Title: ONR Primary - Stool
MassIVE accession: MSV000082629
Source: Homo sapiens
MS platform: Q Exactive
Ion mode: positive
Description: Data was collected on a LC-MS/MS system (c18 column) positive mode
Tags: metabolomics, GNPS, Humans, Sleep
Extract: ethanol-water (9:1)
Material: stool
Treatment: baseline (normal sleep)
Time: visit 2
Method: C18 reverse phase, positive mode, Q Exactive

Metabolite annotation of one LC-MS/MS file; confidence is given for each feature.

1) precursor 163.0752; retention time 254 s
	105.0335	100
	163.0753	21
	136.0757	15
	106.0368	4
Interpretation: Ion formula C10H11O2+; adduct and structure open.
Ranked candidates: Allyl benzoate, C=CCOC(=O)c1ccccc1 as [M+H]+ (38%) | Benzoylacetone, CC(=O)CC(=O)c1ccccc1 as [M+H]+ (11%) | 3-hydroxypropyl benzoate, O=C(OCCCO)c1ccccc1 as [M+H-H2O]+ (6%) | something else (45%)
Assigned peaks: 163.0753 = C10H11O2+ precursor | 105.0335 = C7H5O+ loss of C3H6O

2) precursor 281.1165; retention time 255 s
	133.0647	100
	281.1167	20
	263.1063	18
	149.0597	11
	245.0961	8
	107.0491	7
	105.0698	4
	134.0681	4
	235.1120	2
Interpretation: Ion formula C18H17O3+; adduct and structure open.
Ranked candidates for C18H18O4 [M+H-H2O]+: Enterolactone, O=C1OCC(Cc2cccc(O)c2)C1Cc1cccc(O)c1 (30%) | something else (70%)
Assigned peaks: 281.1167 = C18H17O3+ precursor | 263.1063 = C18H15O2+ loss of H2O | 245.0961 = C18H13O+ loss of 2 H2O | 149.0597 = C9H9O2+ | 133.0647 = C9H9O+ | 107.0491 = C7H7O+ | 105.0698 = C8H9+

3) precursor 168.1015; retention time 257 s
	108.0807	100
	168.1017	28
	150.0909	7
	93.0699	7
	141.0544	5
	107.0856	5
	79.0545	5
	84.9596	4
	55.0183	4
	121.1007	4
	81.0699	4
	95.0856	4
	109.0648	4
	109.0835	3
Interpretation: Ion formula C9H14NO2+; adduct and structure open.
Assigned peaks: 168.1017 = C9H14NO2+ precursor | 150.0909 = C9H12NO+ loss of H2O | 108.0807 = C7H10N+ loss of C2H4O2 | 107.0856 = C8H11+ loss of CH3NO2 | 93.0699 = C7H9+ loss of C2H5NO2 | 81.0699 = C6H9+ loss of C3H5NO2 | 79.0545 = C6H7+ loss of C3H7NO2 | 55.0183 = C3H3O+

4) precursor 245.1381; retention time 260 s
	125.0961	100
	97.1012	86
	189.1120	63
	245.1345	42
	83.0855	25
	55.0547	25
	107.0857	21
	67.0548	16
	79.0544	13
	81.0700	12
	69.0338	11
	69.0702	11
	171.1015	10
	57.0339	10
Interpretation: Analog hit: Diethyl 2-methyl-3-oxosuccinate | CCOC(=O)C(=O)C(C)C(=O)OCC | [M+H]+ | delta +42.0470 | +C3H6. Formula C12H20O5, [M+H]+. The scaffold is a hypothesis.
Assigned peaks: 189.1120 = C9H17O4+ loss of C3H4O | 171.1015 = C9H15O3+ loss of C3H6O2 | 125.0961 = C8H13O+ | 107.0857 = C8H11+ | 97.1012 = C7H13+ | 83.0855 = C6H11+ | 81.0700 = C6H9+ | 79.0544 = C6H7+ | 69.0702 = C5H9+ | 69.0338 = C4H5O+ | 67.0548 = C5H7+ | 57.0339 = C3H5O+ | 55.0547 = C4H7+

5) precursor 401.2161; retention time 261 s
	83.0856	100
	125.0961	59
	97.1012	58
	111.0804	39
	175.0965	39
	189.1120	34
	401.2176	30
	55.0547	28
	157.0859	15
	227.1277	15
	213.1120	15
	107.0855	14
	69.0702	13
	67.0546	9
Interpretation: Best ion formula, uncertain: C20H33O8+.
Assigned peaks: 401.2176 = C20H33O8+ precursor | 227.1277 = C12H19O4+ | 213.1120 = C11H17O4+ | 189.1120 = C9H17O4+ | 175.0965 = C8H15O4+ | 157.0859 = C8H13O3+ | 125.0961 = C8H13O+ | 111.0804 = C7H11O+ | 107.0855 = C8H11+ | 97.1012 = C7H13+ | 83.0856 = C6H11+ | 69.0702 = C5H9+ | 67.0546 = C5H7+ | 55.0547 = C4H7+

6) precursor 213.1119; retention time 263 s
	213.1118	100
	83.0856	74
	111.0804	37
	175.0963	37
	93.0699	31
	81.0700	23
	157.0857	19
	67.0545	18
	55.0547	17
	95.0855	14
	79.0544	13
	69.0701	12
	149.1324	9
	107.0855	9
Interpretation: Ion formula C11H17O4+; adduct and structure open.
Assigned peaks: 213.1118 = C11H17O4+ precursor | 175.0963 = C8H15O4+ loss of C3H2 | 157.0857 = C8H13O3+ loss of C3H4O | 111.0804 = C7H11O+ | 107.0855 = C8H11+ | 95.0855 = C7H11+ | 93.0699 = C7H9+ | 83.0856 = C6H11+ | 81.0700 = C6H9+ | 79.0544 = C6H7+ | 69.0701 = C5H9+ | 67.0545 = C5H7+ | 55.0547 = C4H7+

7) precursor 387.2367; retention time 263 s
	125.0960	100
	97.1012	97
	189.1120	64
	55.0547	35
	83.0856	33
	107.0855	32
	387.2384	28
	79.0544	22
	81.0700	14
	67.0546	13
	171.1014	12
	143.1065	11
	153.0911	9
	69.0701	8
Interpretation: Ion formula C20H35O7+; adduct and structure open.
Assigned peaks: 387.2384 = C20H35O7+ precursor | 189.1120 = C9H17O4+ | 171.1014 = C9H15O3+ | 153.0911 = C9H13O2+ | 143.1065 = C8H15O2+ | 125.0960 = C8H13O+ | 107.0855 = C8H11+ | 97.1012 = C7H13+ | 83.0856 = C6H11+ | 81.0700 = C6H9+ | 79.0544 = C6H7+ | 69.0701 = C5H9+ | 67.0546 = C5H7+ | 55.0547 = C4H7+

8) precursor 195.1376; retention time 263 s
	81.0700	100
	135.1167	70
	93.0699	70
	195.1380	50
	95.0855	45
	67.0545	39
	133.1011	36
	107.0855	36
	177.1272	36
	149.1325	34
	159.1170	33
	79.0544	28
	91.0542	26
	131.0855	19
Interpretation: Ion formula C12H19O2+; adduct and structure open.
Assigned peaks: 195.1380 = C12H19O2+ precursor | 177.1272 = C12H17O+ loss of H2O | 159.1170 = C12H15+ loss of 2 H2O | 149.1325 = C11H17+ loss of CH2O2 | 135.1167 = C10H15+ loss of C2H4O2 | 133.1011 = C10H13+ loss of C2H6O2 | 131.0855 = C10H11+ loss of C2H8O2 | 107.0855 = C8H11+ loss of C4H8O2 | 95.0855 = C7H11+ | 93.0699 = C7H9+ | 91.0542 = C7H7+ | 81.0700 = C6H9+ | 79.0544 = C6H7+ | 67.0545 = C5H7+

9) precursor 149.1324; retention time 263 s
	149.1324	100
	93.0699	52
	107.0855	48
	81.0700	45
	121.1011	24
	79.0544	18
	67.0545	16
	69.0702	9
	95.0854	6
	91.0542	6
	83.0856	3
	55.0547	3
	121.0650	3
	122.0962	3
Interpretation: Ion formula C11H17+; adduct and structure open.
Assigned peaks: 149.1324 = C11H17+ precursor | 121.1011 = C9H13+ loss of C2H4 | 107.0855 = C8H11+ loss of C3H6 | 95.0854 = C7H11+ loss of C4H6 | 93.0699 = C7H9+ loss of C4H8 | 91.0542 = C7H7+ loss of C4H10 | 83.0856 = C6H11+ loss of C5H6 | 81.0700 = C6H9+ loss of C5H8 | 79.0544 = C6H7+ loss of C5H10 | 69.0702 = C5H9+ loss of C6H8 | 67.0545 = C5H7+ loss of C6H10 | 55.0547 = C4H7+ loss of C7H10

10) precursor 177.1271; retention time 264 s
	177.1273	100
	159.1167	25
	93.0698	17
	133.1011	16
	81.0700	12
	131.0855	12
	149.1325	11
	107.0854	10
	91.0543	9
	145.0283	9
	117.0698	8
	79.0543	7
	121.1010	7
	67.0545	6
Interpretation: Ion formula C12H17O+; adduct and structure open.
Assigned peaks: 177.1273 = C12H17O+ precursor | 159.1167 = C12H15+ loss of H2O | 149.1325 = C11H17+ loss of CO | 133.1011 = C10H13+ loss of C2H4O | 131.0855 = C10H11+ loss of C2H6O | 121.1010 = C9H13+ loss of C3H4O | 117.0698 = C9H9+ loss of C3H8O | 107.0854 = C8H11+ loss of C4H6O | 93.0698 = C7H9+ loss of C5H8O | 91.0543 = C7H7+ loss of C5H10O | 81.0700 = C6H9+ loss of C6H8O | 79.0543 = C6H7+ loss of C6H10O | 67.0545 = C5H7+

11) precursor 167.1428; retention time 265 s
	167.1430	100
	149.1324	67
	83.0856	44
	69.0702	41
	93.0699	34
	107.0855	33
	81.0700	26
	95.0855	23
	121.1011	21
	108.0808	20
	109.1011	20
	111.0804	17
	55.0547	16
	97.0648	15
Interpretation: Ion formula C11H19O+; adduct and structure open.
Assigned peaks: 167.1430 = C11H19O+ precursor | 149.1324 = C11H17+ loss of H2O | 121.1011 = C9H13+ loss of C2H6O | 111.0804 = C7H11O+ loss of C4H8 | 109.1011 = C8H13+ loss of C3H6O | 107.0855 = C8H11+ loss of C3H8O | 97.0648 = C6H9O+ loss of C5H10 | 95.0855 = C7H11+ loss of C4H8O | 93.0699 = C7H9+ loss of C4H10O | 83.0856 = C6H11+ loss of C5H8O | 81.0700 = C6H9+ loss of C5H10O | 69.0702 = C5H9+ loss of C6H10O | 55.0547 = C4H7+

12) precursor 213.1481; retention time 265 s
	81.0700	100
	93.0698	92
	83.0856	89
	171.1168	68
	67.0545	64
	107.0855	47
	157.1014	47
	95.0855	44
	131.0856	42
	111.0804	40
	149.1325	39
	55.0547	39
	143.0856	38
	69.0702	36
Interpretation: Ion formula C12H21O3+; adduct and structure open.
Assigned peaks: 149.1325 = C11H17+ loss of CH2O2 + H2O | 143.0856 = C11H11+ loss of CH10O3 | 131.0856 = C10H11+ loss of C2H10O3 | 111.0804 = C7H11O+ | 107.0855 = C8H11+ | 95.0855 = C7H11+ | 93.0698 = C7H9+ | 83.0856 = C6H11+ | 81.0700 = C6H9+ | 69.0702 = C5H9+ | 67.0545 = C5H7+ | 55.0547 = C4H7+

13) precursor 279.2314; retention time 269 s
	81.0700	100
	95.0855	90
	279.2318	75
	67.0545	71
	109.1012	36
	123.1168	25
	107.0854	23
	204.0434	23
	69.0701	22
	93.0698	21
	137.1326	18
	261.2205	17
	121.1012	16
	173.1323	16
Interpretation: Ion formula C18H31O2+; adduct and structure open. Likely class: Fatty Acyls.
Assigned peaks: 279.2318 = C18H31O2+ precursor | 261.2205 = C18H29O+ loss of H2O | 137.1326 = C10H17+ | 123.1168 = C9H15+ | 121.1012 = C9H13+ | 109.1012 = C8H13+ | 107.0854 = C8H11+ | 95.0855 = C7H11+ | 93.0698 = C7H9+ | 81.0700 = C6H9+ | 69.0701 = C5H9+ | 67.0545 = C5H7+

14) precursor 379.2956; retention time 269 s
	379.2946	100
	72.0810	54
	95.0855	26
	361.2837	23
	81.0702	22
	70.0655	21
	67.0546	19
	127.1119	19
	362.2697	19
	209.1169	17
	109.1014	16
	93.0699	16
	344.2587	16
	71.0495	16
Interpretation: Likely formula C22H38N2O3 ([M+H]+, ion C22H39N2O3+).
Assigned peaks: 379.2946 = C22H39N2O3+ precursor | 362.2697 = C22H36NO3+ loss of NH3 | 361.2837 = C22H37N2O2+ loss of H2O | 344.2587 = C22H34NO2+ loss of H2O + NH3 | 209.1169 = C12H17O3+ | 127.1119 = C8H15O+ | 109.1014 = C8H13+ | 95.0855 = C7H11+ | 93.0699 = C7H9+ | 81.0702 = C6H9+ | 72.0810 = C4H10N+ | 71.0495 = C4H7O+ | 70.0655 = C4H8N+ | 67.0546 = C5H7+

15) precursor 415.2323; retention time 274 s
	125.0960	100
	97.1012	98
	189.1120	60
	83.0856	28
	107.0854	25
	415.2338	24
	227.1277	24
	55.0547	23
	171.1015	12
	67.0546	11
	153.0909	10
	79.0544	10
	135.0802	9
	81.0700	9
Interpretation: Ion formula C21H35O8+; adduct and structure open.
Assigned peaks: 415.2338 = C21H35O8+ precursor | 227.1277 = C12H19O4+ | 189.1120 = C9H17O4+ | 171.1015 = C9H15O3+ | 153.0909 = C9H13O2+ | 135.0802 = C9H11O+ | 125.0960 = C8H13O+ | 107.0854 = C8H11+ | 97.1012 = C7H13+ | 83.0856 = C6H11+ | 81.0700 = C6H9+ | 79.0544 = C6H7+ | 67.0546 = C5H7+ | 55.0547 = C4H7+

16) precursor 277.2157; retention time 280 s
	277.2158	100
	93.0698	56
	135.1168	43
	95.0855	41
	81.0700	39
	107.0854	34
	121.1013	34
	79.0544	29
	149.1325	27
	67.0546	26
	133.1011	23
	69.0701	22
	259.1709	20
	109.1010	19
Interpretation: Ion formula C18H29O2+; adduct and structure open.
Assigned peaks: 277.2158 = C18H29O2+ precursor | 149.1325 = C11H17+ | 135.1168 = C10H15+ | 133.1011 = C10H13+ | 121.1013 = C9H13+ | 109.1010 = C8H13+ | 107.0854 = C8H11+ | 95.0855 = C7H11+ | 93.0698 = C7H9+ | 81.0700 = C6H9+ | 79.0544 = C6H7+ | 69.0701 = C5H9+ | 67.0546 = C5H7+

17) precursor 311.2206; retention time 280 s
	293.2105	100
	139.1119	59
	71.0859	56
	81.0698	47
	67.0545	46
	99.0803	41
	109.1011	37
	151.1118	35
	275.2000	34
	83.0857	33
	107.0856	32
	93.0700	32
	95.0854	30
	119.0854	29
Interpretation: Ion formula C18H31O4+; adduct and structure open.
Assigned peaks: 293.2105 = C18H29O3+ loss of H2O | 275.2000 = C18H27O2+ loss of 2 H2O | 151.1118 = C10H15O+ | 139.1119 = C9H15O+ | 119.0854 = C9H11+ | 109.1011 = C8H13+ | 107.0856 = C8H11+ | 99.0803 = C6H11O+ | 95.0854 = C7H11+ | 93.0700 = C7H9+ | 83.0857 = C6H11+ | 81.0698 = C6H9+ | 71.0859 = C5H11+ | 67.0545 = C5H7+

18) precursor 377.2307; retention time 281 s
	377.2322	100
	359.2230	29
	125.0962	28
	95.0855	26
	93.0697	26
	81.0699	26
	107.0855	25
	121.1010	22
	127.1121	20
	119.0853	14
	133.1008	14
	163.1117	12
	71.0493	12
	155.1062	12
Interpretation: Best ion formula, uncertain: C22H33O5+. This ion alone may not settle the call.
Assigned peaks: 377.2322 = C22H33O5+ precursor | 359.2230 = C22H31O4+ loss of H2O | 163.1117 = C11H15O+ | 155.1062 = C9H15O2+ | 133.1008 = C10H13+ | 127.1121 = C8H15O+ | 125.0962 = C8H13O+ | 121.1010 = C9H13+ | 119.0853 = C9H11+ | 107.0855 = C8H11+ | 95.0855 = C7H11+ | 93.0697 = C7H9+ | 81.0699 = C6H9+ | 71.0493 = C4H7O+

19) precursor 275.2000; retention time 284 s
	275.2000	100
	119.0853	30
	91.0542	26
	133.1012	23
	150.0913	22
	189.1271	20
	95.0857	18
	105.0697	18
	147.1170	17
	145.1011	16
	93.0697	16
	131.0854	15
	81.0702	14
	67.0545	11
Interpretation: Ion formula C18H27O2+; adduct and structure open. Likely class: Fatty Acyls.
Assigned peaks: 275.2000 = C18H27O2+ precursor | 189.1271 = C13H17O+ loss of C5H10O | 147.1170 = C11H15+ | 145.1011 = C11H13+ | 133.1012 = C10H13+ | 131.0854 = C10H11+ | 119.0853 = C9H11+ | 105.0697 = C8H9+ | 95.0857 = C7H11+ | 93.0697 = C7H9+ | 91.0542 = C7H7+ | 81.0702 = C6H9+ | 67.0545 = C5H7+

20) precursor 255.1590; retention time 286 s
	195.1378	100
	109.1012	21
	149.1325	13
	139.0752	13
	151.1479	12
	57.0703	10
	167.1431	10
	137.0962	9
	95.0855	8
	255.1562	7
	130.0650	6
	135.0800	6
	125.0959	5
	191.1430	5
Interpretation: Likely formula C14H22O4 ([M+H]+, ion C14H23O4+).
Assigned peaks: 255.1562 = C14H23O4+ precursor | 195.1378 = C12H19O2+ loss of C2H4O2 | 191.1430 = C13H19O+ loss of CH2O2 + H2O | 167.1431 = C11H19O+ loss of C3H4O3 | 151.1479 = C11H19+ | 149.1325 = C11H17+ | 139.0752 = C8H11O2+ | 137.0962 = C9H13O+ | 135.0800 = C9H11O+ | 125.0959 = C8H13O+ | 109.1012 = C8H13+ | 95.0855 = C7H11+ | 57.0703 = C4H9+

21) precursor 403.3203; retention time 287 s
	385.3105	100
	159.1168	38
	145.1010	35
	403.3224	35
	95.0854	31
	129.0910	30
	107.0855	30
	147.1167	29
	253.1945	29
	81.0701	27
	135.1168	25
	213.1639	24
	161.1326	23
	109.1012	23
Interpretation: Ion formula C26H43O3+; adduct and structure open. Likely class: Steroids and steroid derivatives.
Assigned peaks: 403.3224 = C26H43O3+ precursor | 385.3105 = C26H41O2+ loss of H2O | 213.1639 = C16H21+ | 161.1326 = C12H17+ | 159.1168 = C12H15+ | 147.1167 = C11H15+ | 145.1010 = C11H13+ | 135.1168 = C10H15+ | 129.0910 = C7H13O2+ | 109.1012 = C8H13+ | 107.0855 = C8H11+ | 95.0854 = C7H11+ | 81.0701 = C6H9+

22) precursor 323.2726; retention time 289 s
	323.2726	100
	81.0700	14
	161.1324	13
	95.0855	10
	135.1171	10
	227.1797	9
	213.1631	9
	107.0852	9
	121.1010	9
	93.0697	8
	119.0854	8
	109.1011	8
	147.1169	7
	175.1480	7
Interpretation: Ion formula C24H35+; adduct and structure open.
Assigned peaks: 323.2726 = C24H35+ precursor | 227.1797 = C17H23+ loss of C7H12 | 213.1631 = C16H21+ | 175.1480 = C13H19+ | 161.1324 = C12H17+ | 147.1169 = C11H15+ | 135.1171 = C10H15+ | 121.1010 = C9H13+ | 119.0854 = C9H11+ | 109.1011 = C8H13+ | 107.0852 = C8H11+ | 95.0855 = C7H11+ | 93.0697 = C7H9+ | 81.0700 = C6H9+

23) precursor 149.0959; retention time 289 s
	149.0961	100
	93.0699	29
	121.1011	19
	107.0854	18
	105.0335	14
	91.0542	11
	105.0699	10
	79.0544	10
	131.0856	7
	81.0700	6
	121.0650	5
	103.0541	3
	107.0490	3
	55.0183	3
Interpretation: Ion formula C10H13O+; adduct and structure open.
Assigned peaks: 149.0961 = C10H13O+ precursor | 131.0856 = C10H11+ loss of H2O | 121.1011 = C9H13+ loss of CO | 121.0650 = C8H9O+ loss of C2H4 | 107.0854 = C8H11+ loss of C2H2O | 107.0490 = C7H7O+ loss of C3H6 | 105.0699 = C8H9+ loss of C2H4O | 105.0335 = C7H5O+ loss of C3H8 | 103.0541 = C8H7+ loss of C2H6O | 93.0699 = C7H9+ loss of C3H4O | 91.0542 = C7H7+ loss of C3H6O | 81.0700 = C6H9+ loss of C4H4O | 79.0544 = C6H7+ loss of C4H6O | 55.0183 = C3H3O+ loss of C7H10

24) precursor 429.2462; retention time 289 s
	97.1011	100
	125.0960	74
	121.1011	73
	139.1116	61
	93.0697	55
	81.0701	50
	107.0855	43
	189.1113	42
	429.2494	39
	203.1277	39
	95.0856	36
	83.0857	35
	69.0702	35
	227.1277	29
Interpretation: Ion formula C22H37O8+; adduct and structure open.
Assigned peaks: 429.2494 = C22H37O8+ precursor | 227.1277 = C12H19O4+ | 203.1277 = C10H19O4+ | 189.1113 = C9H17O4+ | 139.1116 = C9H15O+ | 125.0960 = C8H13O+ | 121.1011 = C9H13+ | 107.0855 = C8H11+ | 97.1011 = C7H13+ | 95.0856 = C7H11+ | 93.0697 = C7H9+ | 83.0857 = C6H11+ | 81.0701 = C6H9+ | 69.0702 = C5H9+

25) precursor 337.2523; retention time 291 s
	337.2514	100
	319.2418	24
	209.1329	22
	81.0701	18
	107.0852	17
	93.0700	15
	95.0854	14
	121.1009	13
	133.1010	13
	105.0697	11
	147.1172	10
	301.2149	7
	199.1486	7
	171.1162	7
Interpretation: Ion formula C24H33O+; adduct and structure open.
Assigned peaks: 337.2514 = C24H33O+ precursor | 319.2418 = C24H31+ loss of H2O | 209.1329 = C16H17+ | 199.1486 = C15H19+ | 171.1162 = C13H15+ | 147.1172 = C11H15+ | 133.1010 = C10H13+ | 121.1009 = C9H13+ | 107.0852 = C8H11+ | 105.0697 = C8H9+ | 95.0854 = C7H11+ | 93.0700 = C7H9+ | 81.0701 = C6H9+

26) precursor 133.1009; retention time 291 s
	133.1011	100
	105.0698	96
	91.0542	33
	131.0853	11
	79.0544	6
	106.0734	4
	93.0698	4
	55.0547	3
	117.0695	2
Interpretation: Ion formula C10H13+; adduct and structure open.
Assigned peaks: 133.1011 = C10H13+ precursor | 105.0698 = C8H9+ loss of C2H4 | 93.0698 = C7H9+ loss of C3H4 | 91.0542 = C7H7+ loss of C3H6 | 79.0544 = C6H7+ loss of C4H6

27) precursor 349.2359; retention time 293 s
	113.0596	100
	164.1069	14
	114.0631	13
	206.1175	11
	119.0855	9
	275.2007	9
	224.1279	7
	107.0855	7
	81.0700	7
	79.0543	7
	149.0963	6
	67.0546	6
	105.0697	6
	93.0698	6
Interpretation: Ion formula C21H33O4+; adduct and structure open.
Assigned peaks: 275.2007 = C18H27O2+ loss of C3H6O2 | 149.0963 = C10H13O+ | 119.0855 = C9H11+ | 113.0596 = C6H9O2+ | 107.0855 = C8H11+ | 105.0697 = C8H9+ | 93.0698 = C7H9+ | 81.0700 = C6H9+ | 79.0543 = C6H7+ | 67.0546 = C5H7+

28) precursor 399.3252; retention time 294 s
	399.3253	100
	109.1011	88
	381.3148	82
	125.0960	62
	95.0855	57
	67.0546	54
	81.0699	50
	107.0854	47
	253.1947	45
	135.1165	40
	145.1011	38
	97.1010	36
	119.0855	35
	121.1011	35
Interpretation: Ion formula C27H43O2+; adduct and structure open. Likely class: Steroids and steroid derivatives.
Assigned peaks: 399.3253 = C27H43O2+ precursor | 381.3148 = C27H41O+ loss of H2O | 253.1947 = C19H25+ | 145.1011 = C11H13+ | 135.1165 = C10H15+ | 125.0960 = C8H13O+ | 121.1011 = C9H13+ | 119.0855 = C9H11+ | 109.1011 = C8H13+ | 107.0854 = C8H11+ | 97.1010 = C7H13+ | 95.0855 = C7H11+ | 81.0699 = C6H9+ | 67.0546 = C5H7+

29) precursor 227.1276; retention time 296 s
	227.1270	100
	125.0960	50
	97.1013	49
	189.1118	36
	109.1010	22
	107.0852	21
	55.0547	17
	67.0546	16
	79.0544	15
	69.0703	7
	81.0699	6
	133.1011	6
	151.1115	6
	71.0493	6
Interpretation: Ion formula C12H19O4+; adduct and structure open.
Assigned peaks: 227.1270 = C12H19O4+ precursor | 189.1118 = C9H17O4+ loss of C3H2 | 151.1115 = C10H15O+ loss of C2H4O3 | 133.1011 = C10H13+ loss of C2H6O4 | 125.0960 = C8H13O+ | 109.1010 = C8H13+ | 107.0852 = C8H11+ | 97.1013 = C7H13+ | 81.0699 = C6H9+ | 79.0544 = C6H7+ | 71.0493 = C4H7O+ | 69.0703 = C5H9+ | 67.0546 = C5H7+ | 55.0547 = C4H7+

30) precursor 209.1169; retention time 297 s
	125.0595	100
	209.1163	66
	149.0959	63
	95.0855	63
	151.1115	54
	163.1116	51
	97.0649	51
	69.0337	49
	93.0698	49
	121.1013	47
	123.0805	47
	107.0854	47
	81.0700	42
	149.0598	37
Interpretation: Ion formula C12H17O3+; adduct and structure open.
Assigned peaks: 209.1163 = C12H17O3+ precursor | 163.1116 = C11H15O+ loss of CH2O2 | 151.1115 = C10H15O+ loss of C2H2O2 | 149.0959 = C10H13O+ loss of C2H4O2 | 149.0598 = C9H9O2+ loss of C3H8O | 125.0595 = C7H9O2+ loss of C5H8O | 123.0805 = C8H11O+ loss of C4H6O2 | 121.1013 = C9H13+ loss of C3H4O3 | 107.0854 = C8H11+ | 97.0649 = C6H9O+ | 95.0855 = C7H11+ | 93.0698 = C7H9+ | 81.0700 = C6H9+ | 69.0337 = C4H5O+
